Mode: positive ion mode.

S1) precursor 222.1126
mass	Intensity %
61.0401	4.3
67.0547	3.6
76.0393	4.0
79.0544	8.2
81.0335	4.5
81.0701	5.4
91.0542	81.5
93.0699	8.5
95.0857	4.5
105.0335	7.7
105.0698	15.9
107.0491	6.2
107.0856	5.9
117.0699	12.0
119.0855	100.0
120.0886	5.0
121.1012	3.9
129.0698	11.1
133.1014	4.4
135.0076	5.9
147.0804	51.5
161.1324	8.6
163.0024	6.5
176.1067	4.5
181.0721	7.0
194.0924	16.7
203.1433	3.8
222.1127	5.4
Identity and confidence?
Composition C12H16NO3+; not identified further. Class: Carboxylic acids and derivatives. RT 232 s.
Annotated peaks: m/z 76.0393 C2H6NO2+ | m/z 79.0544 C6H7+ | m/z 81.0335 C5H5O+ | m/z 81.0701 C6H9+ | m/z 91.0542 C7H7+ | m/z 93.0699 C7H9+ | m/z 95.0857 C7H11+ | m/z 105.0335 C7H5O+ | m/z 105.0698 C8H9+ | m/z 107.0491 C7H7O+ | m/z 107.0856 C8H11+ | m/z 117.0699 C9H9+ | m/z 119.0855 C9H11+ | m/z 129.0698 C10H9+ (loss of C2H7NO3) | m/z 133.1014 C10H13+ (loss of C2H3NO3) | m/z 147.0804 C10H11O+ (loss of C2H5NO2) | m/z 176.1067 C11H14NO+ (loss of CH2O2) | m/z 222.1127 C12H16NO3+ (precursor)

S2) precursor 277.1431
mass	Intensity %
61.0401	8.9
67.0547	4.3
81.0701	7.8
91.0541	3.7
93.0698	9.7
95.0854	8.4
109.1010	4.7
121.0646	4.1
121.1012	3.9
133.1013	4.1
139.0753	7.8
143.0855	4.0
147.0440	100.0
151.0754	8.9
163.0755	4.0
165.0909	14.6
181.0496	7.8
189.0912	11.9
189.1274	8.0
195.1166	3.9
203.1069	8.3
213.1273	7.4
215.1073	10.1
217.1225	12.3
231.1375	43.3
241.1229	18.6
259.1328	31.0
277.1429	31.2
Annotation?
Composition C16H21O4+; not identified further. RT 233 s.
Annotated peaks: m/z 67.0547 C5H7+ | m/z 81.0701 C6H9+ | m/z 93.0698 C7H9+ | m/z 95.0854 C7H11+ | m/z 109.1010 C8H13+ | m/z 121.0646 C8H9O+ | m/z 133.1013 C10H13+ | m/z 139.0753 C8H11O2+ | m/z 143.0855 C11H11+ | m/z 147.0440 C9H7O2+ | m/z 151.0754 C9H11O2+ | m/z 165.0909 C10H13O2+ | m/z 181.0496 C9H9O4+ (loss of C7H12) | m/z 189.0912 C12H13O2+ (loss of C4H8O2) | m/z 189.1274 C13H17O+ (loss of C3H4O3) | m/z 203.1069 C13H15O2+ (loss of C3H6O2) | m/z 213.1273 C15H17O+ (loss of CH2O2 + H2O) | m/z 215.1073 C14H15O2+ (loss of C2H6O2) | m/z 217.1225 C14H17O2+ (loss of C2H4O2) | m/z 231.1375 C15H19O2+ (loss of CH2O2) | m/z 241.1229 C16H17O2+ (loss of 2 H2O) | m/z 259.1328 C16H19O3+ (loss of H2O) | m/z 277.1429 C16H21O4+ (precursor)
Possible structures (probability): CC(=CCC1=C(C)C(=O)C(C)=C(C)C1=O)CCC(=O)O as [M+H]+ (0.05) | cyclohexadeca-2,10-diene-1,4,9,12-tetrone, O=C1C=CC(=O)CCCCC(=O)C=CC(=O)CCCC1 as [M+H]+ (0.04) | CC1=C(C)C(=O)C(CCC2(C)CCC(=O)O2)=C(C)C1=O as [M+H]+ (0.04) | Tocopheronic acid, CC1=C(C)C(=O)C(CCC(C)(O)CCC(=O)O)=C(C)C1=O as [M+H-H2O]+ (0.03) | none of these (0.84)

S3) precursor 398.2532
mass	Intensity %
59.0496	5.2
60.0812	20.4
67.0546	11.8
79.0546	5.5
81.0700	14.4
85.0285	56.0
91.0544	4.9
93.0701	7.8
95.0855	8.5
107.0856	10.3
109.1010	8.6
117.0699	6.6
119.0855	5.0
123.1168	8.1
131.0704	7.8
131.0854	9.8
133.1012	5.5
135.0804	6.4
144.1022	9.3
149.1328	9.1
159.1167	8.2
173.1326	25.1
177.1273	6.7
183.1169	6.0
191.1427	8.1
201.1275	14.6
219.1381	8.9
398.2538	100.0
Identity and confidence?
[M+H]+ of CAR 14:3;O2, C21H35NO6 (rule-based lipid annotation). RT 234 s.
Annotated peaks: m/z 59.0496 C3H7O+ | m/z 60.0812 C3H10N+ | m/z 67.0546 C5H7+ | m/z 79.0546 C6H7+ | m/z 81.0700 C6H9+ | m/z 85.0285 C4H5O2+ | m/z 91.0544 C7H7+ | m/z 93.0701 C7H9+ | m/z 95.0855 C7H11+ | m/z 107.0856 C8H11+ | m/z 109.1010 C8H13+ | m/z 117.0699 C9H9+ | m/z 119.0855 C9H11+ | m/z 123.1168 C9H15+ | m/z 131.0704 C6H11O3+ | m/z 131.0854 C10H11+ | m/z 133.1012 C10H13+ | m/z 135.0804 C9H11O+ | m/z 144.1022 C7H14NO2+ | m/z 149.1328 C11H17+ | m/z 159.1167 C12H15+ | m/z 173.1326 C13H17+ | m/z 177.1273 C12H17O+ | m/z 183.1169 C14H15+ | m/z 191.1427 C13H19O+ | m/z 201.1275 C14H17O+ | m/z 219.1381 C14H19O2+ | m/z 398.2538 C21H36NO6+ (precursor)

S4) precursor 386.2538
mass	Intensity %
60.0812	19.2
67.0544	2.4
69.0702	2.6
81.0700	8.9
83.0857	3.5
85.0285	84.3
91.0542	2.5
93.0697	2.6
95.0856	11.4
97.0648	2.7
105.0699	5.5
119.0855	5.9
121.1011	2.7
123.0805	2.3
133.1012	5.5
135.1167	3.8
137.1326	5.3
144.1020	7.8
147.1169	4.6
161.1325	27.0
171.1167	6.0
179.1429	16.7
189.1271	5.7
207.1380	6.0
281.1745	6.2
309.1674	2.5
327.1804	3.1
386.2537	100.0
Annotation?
Level 3: CAR 13:2;O2 | C20H35NO6 | [M+H]+. RT 232 s.
Annotated peaks: m/z 60.0812 C3H10N+ | m/z 81.0700 C6H9+ | m/z 83.0857 C6H11+ | m/z 85.0285 C4H5O2+ | m/z 95.0856 C7H11+ | m/z 105.0699 C8H9+ | m/z 119.0855 C9H11+ | m/z 133.1012 C10H13+ | m/z 135.1167 C10H15+ | m/z 137.1326 C10H17+ | m/z 144.1020 C7H14NO2+ | m/z 147.1169 C11H15+ | m/z 161.1325 C12H17+ | m/z 171.1167 C13H15+ | m/z 179.1429 C12H19O+ | m/z 189.1271 C13H17O+ | m/z 207.1380 C13H19O2+ | m/z 281.1745 C16H25O4+ | m/z 386.2537 C20H36NO6+ (precursor)

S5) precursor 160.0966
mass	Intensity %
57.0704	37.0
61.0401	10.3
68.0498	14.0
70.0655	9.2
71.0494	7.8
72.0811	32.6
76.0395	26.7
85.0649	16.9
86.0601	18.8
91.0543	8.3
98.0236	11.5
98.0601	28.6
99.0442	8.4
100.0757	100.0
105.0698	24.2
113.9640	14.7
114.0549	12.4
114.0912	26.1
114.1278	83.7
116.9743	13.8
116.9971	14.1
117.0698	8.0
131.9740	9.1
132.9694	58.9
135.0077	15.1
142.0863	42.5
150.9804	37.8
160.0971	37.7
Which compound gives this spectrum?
C7H14NO3+; most likely C7H13NO3 as [M+H]+. No structure assigned. RT 234 s.
Annotated peaks: m/z 57.0704 C4H9+ | m/z 68.0498 C4H6N+ (loss of C3H8O3) | m/z 70.0655 C4H8N+ (loss of C3H6O3) | m/z 71.0494 C4H7O+ (loss of C3H7NO2) | m/z 72.0811 C4H10N+ (loss of C3H4O3) | m/z 76.0395 C2H6NO2+ (loss of C5H8O) | m/z 85.0649 C5H9O+ (loss of C2H5NO2) | m/z 86.0601 C4H8NO+ (loss of C3H6O2) | m/z 98.0236 C4H4NO2+ (loss of C3H10O) | m/z 98.0601 C5H8NO+ (loss of C2H6O2) | m/z 99.0442 C5H7O2+ (loss of C2H7NO) | m/z 100.0757 C5H10NO+ (loss of C2H4O2) | m/z 114.0549 C5H8NO2+ (loss of C2H6O) | m/z 114.0912 C6H12NO+ (loss of CH2O2) | m/z 142.0863 C7H12NO2+ (loss of H2O) | m/z 160.0971 C7H14NO3+ (precursor)
Possible structures for C7H13NO3 [M+H]+ (probability): Gly-C5:0, CCCCC(=O)NCC(=O)O (0.07) | Isovalerylglycine, CC(C)CC(=O)NCC(=O)O (0.04) | 2-methylbutyrylglycine, CCC(C)C(=O)NCC(=O)O (0.03) | none of these (0.86)

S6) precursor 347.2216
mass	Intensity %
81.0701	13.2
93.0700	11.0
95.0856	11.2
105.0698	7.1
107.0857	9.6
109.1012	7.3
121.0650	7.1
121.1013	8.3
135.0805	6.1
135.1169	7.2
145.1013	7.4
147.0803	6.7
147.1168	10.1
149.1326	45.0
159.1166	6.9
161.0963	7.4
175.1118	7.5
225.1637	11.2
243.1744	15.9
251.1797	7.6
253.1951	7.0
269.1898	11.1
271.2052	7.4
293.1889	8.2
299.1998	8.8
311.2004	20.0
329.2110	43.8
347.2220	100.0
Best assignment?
Composition C21H31O4+; not identified further. Class: Steroids and steroid derivatives. RT 231 s.
Annotated peaks: m/z 81.0701 C6H9+ | m/z 93.0700 C7H9+ | m/z 95.0856 C7H11+ | m/z 105.0698 C8H9+ | m/z 107.0857 C8H11+ | m/z 109.1012 C8H13+ | m/z 121.0650 C8H9O+ | m/z 121.1013 C9H13+ | m/z 135.0805 C9H11O+ | m/z 135.1169 C10H15+ | m/z 145.1013 C11H13+ | m/z 147.0803 C10H11O+ | m/z 147.1168 C11H15+ | m/z 149.1326 C11H17+ | m/z 159.1166 C12H15+ | m/z 161.0963 C11H13O+ | m/z 175.1118 C12H15O+ | m/z 225.1637 C17H21+ | m/z 243.1744 C17H23O+ | m/z 251.1797 C19H23+ (loss of C2H8O4) | m/z 253.1951 C19H25+ (loss of C2H6O4) | m/z 269.1898 C19H25O+ (loss of C2H6O3) | m/z 271.2052 C19H27O+ (loss of C2H4O3) | m/z 293.1889 C21H25O+ (loss of 3 H2O) | m/z 299.1998 C20H27O2+ (loss of CH4O2) | m/z 311.2004 C21H27O2+ (loss of 2 H2O) | m/z 329.2110 C21H29O3+ (loss of H2O) | m/z 347.2220 C21H31O4+ (precursor)

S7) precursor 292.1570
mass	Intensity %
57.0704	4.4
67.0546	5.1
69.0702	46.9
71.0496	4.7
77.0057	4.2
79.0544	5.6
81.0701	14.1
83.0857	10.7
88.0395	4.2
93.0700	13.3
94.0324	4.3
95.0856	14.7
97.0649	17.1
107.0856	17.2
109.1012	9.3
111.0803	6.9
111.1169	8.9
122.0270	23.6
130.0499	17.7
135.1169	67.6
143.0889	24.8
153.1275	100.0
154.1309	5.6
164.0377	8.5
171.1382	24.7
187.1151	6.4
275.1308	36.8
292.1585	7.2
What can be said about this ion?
C13H26NO4S+; most likely C13H25NO4S as [M+H]+. No structure assigned. Class: Carboxylic acids and derivatives. RT 234 s.
Annotated peaks: m/z 57.0704 C4H9+ | m/z 67.0546 C5H7+ | m/z 69.0702 C5H9+ | m/z 71.0496 C4H7O+ | m/z 77.0057 C2H5OS+ | m/z 79.0544 C6H7+ | m/z 81.0701 C6H9+ | m/z 83.0857 C6H11+ | m/z 88.0395 C3H6NO2+ | m/z 93.0700 C7H9+ | m/z 94.0324 C2H8NOS+ | m/z 95.0856 C7H11+ | m/z 97.0649 C6H9O+ | m/z 107.0856 C8H11+ | m/z 109.1012 C8H13+ | m/z 111.0803 C7H11O+ | m/z 111.1169 C8H15+ | m/z 122.0270 C3H8NO2S+ | m/z 130.0499 C5H8NO3+ | m/z 135.1169 C10H15+ | m/z 143.0889 C8H15S+ | m/z 153.1275 C10H17O+ | m/z 164.0377 C5H10NO3S+ | m/z 171.1382 C10H19O2+ | m/z 187.1151 C10H19OS+ | m/z 275.1308 C13H23O4S+ (loss of NH3) | m/z 292.1585 C13H26NO4S+ (precursor)
Possible structures for C13H25NO4S [M+H]+ (probability): CCCCCCCC(CC(=O)O)SCC(N)C(=O)O (in silico) (0.17) | none of these (0.83)

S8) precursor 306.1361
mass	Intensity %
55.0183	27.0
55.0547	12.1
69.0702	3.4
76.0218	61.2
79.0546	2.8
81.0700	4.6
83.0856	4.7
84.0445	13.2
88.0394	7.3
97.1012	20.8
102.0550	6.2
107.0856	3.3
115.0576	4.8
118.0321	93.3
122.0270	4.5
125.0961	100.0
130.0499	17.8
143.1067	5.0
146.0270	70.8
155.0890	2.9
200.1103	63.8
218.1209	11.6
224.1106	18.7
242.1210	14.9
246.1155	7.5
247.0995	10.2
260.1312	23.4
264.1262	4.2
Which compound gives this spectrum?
C13H24NO5S+; most likely C13H23NO5S as [M+H]+. No structure assigned. Class: Carboxylic acids and derivatives. RT 234 s.
Annotated peaks: m/z 55.0183 C3H3O+ | m/z 55.0547 C4H7+ | m/z 76.0218 C2H6NS+ | m/z 81.0700 C6H9+ | m/z 83.0856 C6H11+ | m/z 84.0445 C4H6NO+ | m/z 88.0394 C3H6NO2+ | m/z 97.1012 C7H13+ | m/z 102.0550 C4H8NO2+ | m/z 115.0576 C6H11S+ | m/z 118.0321 C4H8NOS+ | m/z 122.0270 C3H8NO2S+ | m/z 125.0961 C8H13O+ | m/z 130.0499 C5H8NO3+ | m/z 143.1067 C8H15O2+ | m/z 146.0270 C5H8NO2S+ | m/z 200.1103 C10H18NOS+ | m/z 218.1209 C10H20NO2S+ (loss of C3H4O3) | m/z 224.1106 C12H18NOS+ (loss of CH6O4) | m/z 242.1210 C12H20NO2S+ (loss of CH2O2 + H2O) | m/z 246.1155 C11H20NO3S+ (loss of C2H4O2) | m/z 247.0995 C11H19O4S+ (loss of C2H5NO) | m/z 260.1312 C12H22NO3S+ (loss of CH2O2) | m/z 264.1262 C11H22NO4S+ (loss of C2H2O)

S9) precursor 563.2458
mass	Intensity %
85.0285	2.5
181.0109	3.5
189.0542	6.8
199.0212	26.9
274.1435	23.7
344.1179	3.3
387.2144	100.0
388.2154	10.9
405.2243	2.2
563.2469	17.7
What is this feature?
C27H40NaO11+; most likely C27H40O11 as [M+Na]+. No structure assigned. RT 231 s.
Annotated peaks: m/z 189.0542 C11H9O3+ | m/z 199.0212 C6H8NaO6+ | m/z 387.2144 C21H32NaO5+ | m/z 563.2469 C27H40NaO11+ (precursor)
Possible structures for C27H40O11 [M+Na]+ (probability): Tetrahydroaldosterone-3-glucuronide, CC12CCC(OC3OC(C(=O)O)C(O)C(O)C3O)CC1CCC1C2C2CC3(C(O)O2)C(C(=O)CO)CCC13 (0.16) | CC12CCC(O)CC1CCC1C2C(=O)CC2(C)C1CCC2(O)C(=O)COC1OC(C(=O)O)C(O)C(O)C1O (0.12) | none of these (0.72)

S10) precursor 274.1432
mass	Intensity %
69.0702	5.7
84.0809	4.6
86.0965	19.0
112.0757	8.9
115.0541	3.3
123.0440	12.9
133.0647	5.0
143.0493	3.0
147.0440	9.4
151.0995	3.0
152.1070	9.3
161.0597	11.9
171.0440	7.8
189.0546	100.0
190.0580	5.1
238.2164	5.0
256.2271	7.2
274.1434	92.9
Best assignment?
Composition C16H20NO3+; not identified further. Class: Piperidines. RT 231 s.
Annotated peaks: m/z 69.0702 C5H9+ | m/z 84.0809 C5H10N+ | m/z 86.0965 C5H12N+ | m/z 112.0757 C6H10NO+ | m/z 123.0440 C7H7O2+ | m/z 133.0647 C9H9O+ | m/z 147.0440 C9H7O2+ | m/z 152.1070 C9H14NO+ | m/z 161.0597 C10H9O2+ | m/z 171.0440 C11H7O2+ | m/z 189.0546 C11H9O3+ (loss of C5H11N) | m/z 274.1434 C16H20NO3+ (precursor)

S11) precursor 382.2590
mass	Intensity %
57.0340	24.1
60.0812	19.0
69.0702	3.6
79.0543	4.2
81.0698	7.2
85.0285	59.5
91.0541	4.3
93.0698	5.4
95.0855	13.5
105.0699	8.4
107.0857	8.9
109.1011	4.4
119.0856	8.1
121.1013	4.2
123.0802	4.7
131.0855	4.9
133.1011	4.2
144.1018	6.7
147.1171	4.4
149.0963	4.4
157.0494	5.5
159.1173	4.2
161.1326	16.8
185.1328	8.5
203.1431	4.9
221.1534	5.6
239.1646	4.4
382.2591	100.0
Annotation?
Fragments are those of a acylcarnitine. Mass fits CAR 14:3;O, C21H35NO5, as [M+H]+. Only the carbons, unsaturation and extra oxygens of the chain are known. RT 236 s.
Annotated peaks: m/z 57.0340 C3H5O+ | m/z 60.0812 C3H10N+ | m/z 69.0702 C5H9+ | m/z 79.0543 C6H7+ | m/z 81.0698 C6H9+ | m/z 85.0285 C4H5O2+ | m/z 91.0541 C7H7+ | m/z 93.0698 C7H9+ | m/z 95.0855 C7H11+ | m/z 105.0699 C8H9+ | m/z 107.0857 C8H11+ | m/z 109.1011 C8H13+ | m/z 119.0856 C9H11+ | m/z 121.1013 C9H13+ | m/z 123.0802 C8H11O+ | m/z 131.0855 C10H11+ | m/z 133.1011 C10H13+ | m/z 144.1018 C7H14NO2+ | m/z 147.1171 C11H15+ | m/z 149.0963 C10H13O+ | m/z 157.0494 C7H9O4+ | m/z 159.1173 C12H15+ | m/z 161.1326 C12H17+ | m/z 185.1328 C14H17+ | m/z 203.1431 C14H19O+ | m/z 221.1534 C14H21O2+ | m/z 239.1646 C14H23O3+ | m/z 382.2591 C21H36NO5+ (precursor)

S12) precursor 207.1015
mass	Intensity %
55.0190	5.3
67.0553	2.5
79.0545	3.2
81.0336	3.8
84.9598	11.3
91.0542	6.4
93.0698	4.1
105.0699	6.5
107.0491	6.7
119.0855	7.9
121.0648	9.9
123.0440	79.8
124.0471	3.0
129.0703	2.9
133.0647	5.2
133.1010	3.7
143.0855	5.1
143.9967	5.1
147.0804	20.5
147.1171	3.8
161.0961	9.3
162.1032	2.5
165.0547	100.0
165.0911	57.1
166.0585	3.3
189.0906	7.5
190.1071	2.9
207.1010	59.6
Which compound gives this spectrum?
C12H15O3+; most likely C12H14O3 as [M+H]+. No structure assigned. RT 235 s.
Annotated peaks: m/z 91.0542 C7H7+ | m/z 93.0698 C7H9+ | m/z 105.0699 C8H9+ | m/z 107.0491 C7H7O+ | m/z 119.0855 C9H11+ (loss of C3H4O3) | m/z 121.0648 C8H9O+ (loss of C4H6O2) | m/z 123.0440 C7H7O2+ (loss of C5H8O) | m/z 133.0647 C9H9O+ (loss of C3H6O2) | m/z 143.0855 C11H11+ (loss of CH2O2 + H2O) | m/z 147.0804 C10H11O+ (loss of C2H4O2) | m/z 161.0961 C11H13O+ (loss of CH2O2) | m/z 165.0547 C9H9O3+ (loss of C3H6) | m/z 165.0911 C10H13O2+ (loss of C2H2O) | m/z 189.0906 C12H13O2+ (loss of H2O) | m/z 207.1010 C12H15O3+ (precursor)

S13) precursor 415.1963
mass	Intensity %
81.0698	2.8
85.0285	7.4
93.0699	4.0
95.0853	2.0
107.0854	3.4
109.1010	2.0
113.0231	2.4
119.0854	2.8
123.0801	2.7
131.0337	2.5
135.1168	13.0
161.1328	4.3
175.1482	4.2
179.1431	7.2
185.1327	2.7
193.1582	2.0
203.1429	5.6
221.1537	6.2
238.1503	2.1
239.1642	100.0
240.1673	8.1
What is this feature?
C20H31O9+; most likely C20H30O9 as [M+H]+. No structure assigned. RT 231 s.
Annotated peaks: m/z 85.0285 C4H5O2+ | m/z 135.1168 C10H15+ | m/z 161.1328 C12H17+ | m/z 175.1482 C13H19+ | m/z 179.1431 C12H19O+ | m/z 203.1429 C14H19O+ | m/z 221.1537 C14H21O2+ | m/z 239.1642 C14H23O3+

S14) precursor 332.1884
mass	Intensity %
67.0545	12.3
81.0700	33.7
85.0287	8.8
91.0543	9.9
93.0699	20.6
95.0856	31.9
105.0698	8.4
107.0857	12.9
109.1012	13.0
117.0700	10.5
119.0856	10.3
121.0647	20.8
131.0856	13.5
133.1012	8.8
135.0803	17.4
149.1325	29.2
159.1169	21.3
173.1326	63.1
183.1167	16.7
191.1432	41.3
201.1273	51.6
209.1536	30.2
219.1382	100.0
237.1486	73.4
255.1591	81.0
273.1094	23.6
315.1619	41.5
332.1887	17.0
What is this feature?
Composition C16H30NO4S+; not identified further. RT 230 s.
Annotated peaks: m/z 67.0545 C5H7+ | m/z 81.0700 C6H9+ | m/z 85.0287 C4H5O2+ | m/z 91.0543 C7H7+ | m/z 93.0699 C7H9+ | m/z 95.0856 C7H11+ | m/z 105.0698 C8H9+ | m/z 107.0857 C8H11+ | m/z 109.1012 C8H13+ | m/z 117.0700 C9H9+ | m/z 119.0856 C9H11+ | m/z 121.0647 C8H9O+ | m/z 131.0856 C10H11+ | m/z 133.1012 C10H13+ | m/z 135.0803 C9H11O+ | m/z 149.1325 C11H17+ | m/z 159.1169 C12H15+ | m/z 173.1326 C13H17+ | m/z 183.1167 C14H15+ | m/z 191.1432 C13H19O+ | m/z 201.1273 C14H17O+ | m/z 209.1536 C13H21O2+ | m/z 219.1382 C14H19O2+ | m/z 237.1486 C14H21O3+ (loss of C2H9NOS) | m/z 255.1591 C14H23O4+ (loss of C2H7NS) | m/z 315.1619 C16H27O4S+ (loss of NH3) | m/z 332.1887 C16H30NO4S+ (precursor)

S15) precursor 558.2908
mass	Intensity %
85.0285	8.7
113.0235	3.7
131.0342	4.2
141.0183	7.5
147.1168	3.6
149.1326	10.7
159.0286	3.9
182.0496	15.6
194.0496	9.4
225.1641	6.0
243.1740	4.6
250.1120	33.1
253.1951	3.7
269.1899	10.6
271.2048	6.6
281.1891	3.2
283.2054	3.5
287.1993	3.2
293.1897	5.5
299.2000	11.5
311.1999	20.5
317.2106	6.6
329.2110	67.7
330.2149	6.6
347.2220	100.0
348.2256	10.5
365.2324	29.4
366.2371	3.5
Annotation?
C27H44NO11+; most likely C27H40O11 as [M+NH4]+. No structure assigned. Class: Steroids and steroid derivatives. RT 231 s.
Annotated peaks: m/z 85.0285 C4H5O2+ | m/z 131.0342 C5H7O4+ | m/z 141.0183 C6H5O4+ | m/z 149.1326 C11H17+ | m/z 225.1641 C17H21+ | m/z 243.1740 C17H23O+ | m/z 269.1899 C19H25O+ | m/z 271.2048 C19H27O+ | m/z 293.1897 C21H25O+ | m/z 299.2000 C20H27O2+ | m/z 317.2106 C20H29O3+ | m/z 329.2110 C21H29O3+ | m/z 347.2220 C21H31O4+ | m/z 365.2324 C21H33O5+
Possible structures for C27H40O11 [M+NH4]+ (probability): CC12CCC(OC3OC(C(=O)O)C(O)C(O)C3O)CC1CCC1C2C(=O)CC2(C)C1CCC2(O)C(=O)CO (0.30) | CC12CCC(O)CC1CCC1C2C(=O)CC2(C)C1CCC2(O)C(=O)COC1OC(C(=O)O)C(O)C(O)C1O (0.19) | none of these (0.51)

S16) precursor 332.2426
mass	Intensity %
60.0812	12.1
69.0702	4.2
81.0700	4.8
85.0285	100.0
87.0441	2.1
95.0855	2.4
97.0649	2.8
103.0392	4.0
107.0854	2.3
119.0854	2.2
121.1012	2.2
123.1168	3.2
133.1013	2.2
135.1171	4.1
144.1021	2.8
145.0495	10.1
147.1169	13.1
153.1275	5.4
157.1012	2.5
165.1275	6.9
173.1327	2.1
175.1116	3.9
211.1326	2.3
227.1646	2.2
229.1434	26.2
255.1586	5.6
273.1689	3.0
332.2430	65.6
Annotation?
acylcarnitine; CAR 10:0;O; C17H33NO5; [M+H]+. RT 234 s.
Annotated peaks: m/z 60.0812 C3H10N+ | m/z 69.0702 C5H9+ | m/z 81.0700 C6H9+ | m/z 85.0285 C4H5O2+ | m/z 135.1171 C10H15+ | m/z 145.0495 C6H9O4+ | m/z 147.1169 C11H15+ | m/z 153.1275 C10H17O+ | m/z 165.1275 C11H17O+ | m/z 229.1434 C12H21O4+ | m/z 255.1586 C14H23O4+ (loss of C3H11NO) | m/z 332.2430 C17H34NO5+ (precursor)

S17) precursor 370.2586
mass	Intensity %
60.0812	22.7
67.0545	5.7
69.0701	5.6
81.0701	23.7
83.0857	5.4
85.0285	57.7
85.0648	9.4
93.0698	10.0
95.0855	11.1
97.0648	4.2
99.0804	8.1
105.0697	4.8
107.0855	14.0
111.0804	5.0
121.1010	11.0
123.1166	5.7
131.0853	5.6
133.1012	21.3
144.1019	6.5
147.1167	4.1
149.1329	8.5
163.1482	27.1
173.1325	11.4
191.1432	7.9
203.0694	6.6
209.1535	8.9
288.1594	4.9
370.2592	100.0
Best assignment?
CAR 13:2;O, C20H35NO5, [M+H]+; acylcarnitine by its class-specific fragments. RT 233 s.
Annotated peaks: m/z 60.0812 C3H10N+ | m/z 67.0545 C5H7+ | m/z 69.0701 C5H9+ | m/z 81.0701 C6H9+ | m/z 83.0857 C6H11+ | m/z 85.0285 C4H5O2+ | m/z 85.0648 C5H9O+ | m/z 93.0698 C7H9+ | m/z 95.0855 C7H11+ | m/z 97.0648 C6H9O+ | m/z 99.0804 C6H11O+ | m/z 105.0697 C8H9+ | m/z 107.0855 C8H11+ | m/z 111.0804 C7H11O+ | m/z 121.1010 C9H13+ | m/z 123.1166 C9H15+ | m/z 131.0853 C10H11+ | m/z 133.1012 C10H13+ | m/z 144.1019 C7H14NO2+ | m/z 147.1167 C11H15+ | m/z 149.1329 C11H17+ | m/z 163.1482 C12H19+ | m/z 173.1325 C13H17+ | m/z 191.1432 C13H19O+ | m/z 203.0694 C12H11O3+ | m/z 209.1535 C13H21O2+ | m/z 370.2592 C20H36NO5+ (precursor)

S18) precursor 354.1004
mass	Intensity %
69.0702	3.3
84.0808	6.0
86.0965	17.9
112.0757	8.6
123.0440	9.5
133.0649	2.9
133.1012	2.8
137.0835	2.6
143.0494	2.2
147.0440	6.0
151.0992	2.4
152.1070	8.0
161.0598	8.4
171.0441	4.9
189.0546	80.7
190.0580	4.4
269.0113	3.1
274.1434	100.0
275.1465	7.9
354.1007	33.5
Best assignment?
C16H20NO6S+; most likely C16H19NO6S as [M+H]+. No structure assigned. RT 231 s.
Annotated peaks: m/z 84.0808 C5H10N+ | m/z 86.0965 C5H12N+ | m/z 112.0757 C6H10NO+ | m/z 123.0440 C7H7O2+ | m/z 147.0440 C9H7O2+ | m/z 152.1070 C9H14NO+ | m/z 161.0598 C10H9O2+ | m/z 171.0441 C11H7O2+ | m/z 189.0546 C11H9O3+ | m/z 274.1434 C16H20NO3+ (loss of SO3) | m/z 354.1007 C16H20NO6S+ (precursor)
Possible structures for C16H19NO6S [M+H]+ (probability): O=C(C=CC=Cc1ccc(O)c(OS(=O)(=O)O)c1)N1CCCCC1 (in silico) (0.08) | O=C(C=CC=Cc1ccc(OS(=O)(=O)O)c(O)c1)N1CCCCC1 (in silico) (0.07) | none of these (0.85)

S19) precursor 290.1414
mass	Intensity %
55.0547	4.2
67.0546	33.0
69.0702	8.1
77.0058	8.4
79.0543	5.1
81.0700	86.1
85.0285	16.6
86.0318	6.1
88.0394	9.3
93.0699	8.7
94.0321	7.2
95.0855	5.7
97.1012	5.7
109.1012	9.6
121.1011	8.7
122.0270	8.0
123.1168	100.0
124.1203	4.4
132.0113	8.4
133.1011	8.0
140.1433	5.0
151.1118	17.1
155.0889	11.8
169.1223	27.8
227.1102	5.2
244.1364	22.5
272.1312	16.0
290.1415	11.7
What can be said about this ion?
C13H24NO4S+; most likely C13H23NO4S as [M+H]+. No structure assigned. Class: Carboxylic acids and derivatives. RT 231 s.
Annotated peaks: m/z 55.0547 C4H7+ | m/z 67.0546 C5H7+ | m/z 69.0702 C5H9+ | m/z 77.0058 C2H5OS+ | m/z 79.0543 C6H7+ | m/z 81.0700 C6H9+ | m/z 85.0285 C4H5O2+ | m/z 88.0394 C3H6NO2+ | m/z 93.0699 C7H9+ | m/z 94.0321 C2H8NOS+ | m/z 95.0855 C7H11+ | m/z 97.1012 C7H13+ | m/z 109.1012 C8H13+ | m/z 121.1011 C9H13+ | m/z 122.0270 C3H8NO2S+ | m/z 123.1168 C9H15+ | m/z 132.0113 C4H6NO2S+ | m/z 133.1011 C10H13+ | m/z 140.1433 C9H18N+ | m/z 151.1118 C10H15O+ | m/z 155.0889 C9H15S+ | m/z 169.1223 C10H17O2+ | m/z 227.1102 C12H19O2S+ (loss of CH5NO2) | m/z 244.1364 C12H22NO2S+ (loss of CH2O2) | m/z 272.1312 C13H22NO3S+ (loss of H2O) | m/z 290.1415 C13H24NO4S+ (precursor)

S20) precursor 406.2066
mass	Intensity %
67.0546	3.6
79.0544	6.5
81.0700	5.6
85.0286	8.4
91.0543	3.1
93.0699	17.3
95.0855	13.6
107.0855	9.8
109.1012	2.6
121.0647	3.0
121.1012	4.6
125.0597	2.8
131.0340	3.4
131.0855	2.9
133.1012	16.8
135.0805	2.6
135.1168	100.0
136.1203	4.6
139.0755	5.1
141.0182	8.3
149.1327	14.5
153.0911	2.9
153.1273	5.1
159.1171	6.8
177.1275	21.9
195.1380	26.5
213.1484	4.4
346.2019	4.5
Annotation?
Level 3: related to the [M+NH4]+ ion of 2-[2-[(Z)-pent-2-enyl]-3-[3,4,5-trihydroxy-6-(hydroxymethyl)oxan-2-yl]oxycyclopentyl]acetic acid, CCC=CCC1C(CC(=O)O)CCC1OC1OC(CO)C(O)C(O)C1O, with +O -H2 (+13.9793 Da). Likely C18H28O9, observed as [M+NH4]+. Suggests CH2 oxidized to a carbonyl. Treat the relationship as a lead only. RT 236 s.
Annotated peaks: m/z 67.0546 C5H7+ | m/z 79.0544 C6H7+ | m/z 81.0700 C6H9+ | m/z 85.0286 C4H5O2+ | m/z 91.0543 C7H7+ | m/z 93.0699 C7H9+ | m/z 95.0855 C7H11+ | m/z 107.0855 C8H11+ | m/z 121.0647 C8H9O+ | m/z 121.1012 C9H13+ | m/z 125.0597 C7H9O2+ | m/z 133.1012 C10H13+ | m/z 135.0805 C9H11O+ | m/z 135.1168 C10H15+ | m/z 139.0755 C8H11O2+ | m/z 141.0182 C6H5O4+ | m/z 149.1327 C11H17+ | m/z 153.0911 C9H13O2+ | m/z 153.1273 C10H17O+ | m/z 159.1171 C12H15+ | m/z 177.1275 C12H17O+ | m/z 195.1380 C12H19O2+

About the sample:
Organism or sample type: Homo sapiens
MS platform: Q Exactive
Material: urine
Method: C18 RP-UHPLC, positive mode, Q Exactive
Data set: IIN - Seed Urine Data
Repository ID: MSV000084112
